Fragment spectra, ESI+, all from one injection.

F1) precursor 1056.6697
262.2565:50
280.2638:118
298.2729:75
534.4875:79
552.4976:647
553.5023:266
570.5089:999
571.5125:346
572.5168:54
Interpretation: Unassigned. Retention time: 9.0 min.

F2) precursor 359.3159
81.0701:335 <C6H9+>
83.0841:136
85.1016:221 <C6H13+>
95.0854:999 <C7H11+>
97.1009:310 <C7H13+>
109.1016:492 <C8H13+>
123.1168:225 <C9H15+>
267.2675:212 <C18H35O+ loss of C3H8O3>
285.2774:174
341.3034:750
Interpretation: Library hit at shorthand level: MG 18:0 | C21H42O4 | [M+H]+. Retention time: 9.1 min.

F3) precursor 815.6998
184.0732:999 <C5H15NO4P+>
185.0768:65
Interpretation: Level 3: SM 42:1;O2 | C47H95N2O6P | [M+H]+. Retention time: 9.4 min.

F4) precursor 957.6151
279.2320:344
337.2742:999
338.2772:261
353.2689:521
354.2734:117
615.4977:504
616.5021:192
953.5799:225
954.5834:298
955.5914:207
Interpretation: No confident match or formula. Retention time: 9.5 min.

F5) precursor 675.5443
97.1006:43 <C7H13+>
135.1173:61 <C10H15+>
149.1326:49 <C11H17+>
184.0733:643 <C5H15NO4P+>
303.3057:129
304.3080:41
321.3150:270 <C22H41O+>
322.3193:65
338.3424:999 <C22H44NO+>
339.3462:253
Interpretation: Fragments are those of a sphingomyelin. Mass fits SM 32:1;O2, C37H75N2O6P, as [M+H]+. Retention time: 9.7 min.

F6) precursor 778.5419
184.0734:999 <C5H15NO4P+>
185.0762:60
261.2219:55 <C18H29O+>
335.2582:85 <C21H35O3+>
339.2891:160 <C21H39O3+>
340.2917:45
457.2336:59 <C23H38O7P+>
599.5014:51 <C39H67O4+>
617.5149:238 <C39H69O5+>
618.5161:120
Interpretation: PC 36:6, C44H76NO8P, [M+H]+; phosphatidylcholine by its class-specific fragments. Retention time: 10.0 min.

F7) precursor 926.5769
188.0927:95
220.0371:85 <C7H11NO5P+>
304.0787:41 <C8H19NO9P+>
623.5050:999 <C41H67O4+>
624.5082:422
625.5117:135
842.5316:51 <C48H77NO9P+ loss of CH8O4>
843.5409:47
926.5812:54 <C49H85NO13P+ (precursor)>
Interpretation: Ion formula C49H85NO13P+; adduct and structure open. (p = 0.96). Retention time: 10.3 min.

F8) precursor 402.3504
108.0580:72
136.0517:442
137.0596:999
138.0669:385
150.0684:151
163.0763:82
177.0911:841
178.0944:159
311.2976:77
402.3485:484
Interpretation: Unassigned. Retention time: 10.6 min.

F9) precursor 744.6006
264.2694:67 <C18H34N+>
282.2809:196
300.2906:163
546.5308:64
564.5359:999 <C36H70NO3+>
565.5388:447
566.5439:84
582.5464:325 <C36H72NO4+>
583.5514:124
600.5089:73
Interpretation: Lipid HexCer 36:1;O3 (C42H81NO9, [M+H]+); chains and positions are not fixed. (p = 0.98). Retention time: 10.7 min.

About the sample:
Source given for the study: food metagenome
Instrument: maXis
Preparation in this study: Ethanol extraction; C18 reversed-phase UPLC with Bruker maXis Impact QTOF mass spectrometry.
Study design: Untargeted metabolomics of food samples from a human diet study, extracted with ethanol and analysed by LC-MS on a QTOF instrument.
Run details: material: food; method: C18 RP-UPLC, Bruker maXis Impact QTOF; extract: ethanol
Dataset: ONR - Human Diet - QTOF
Tags: food
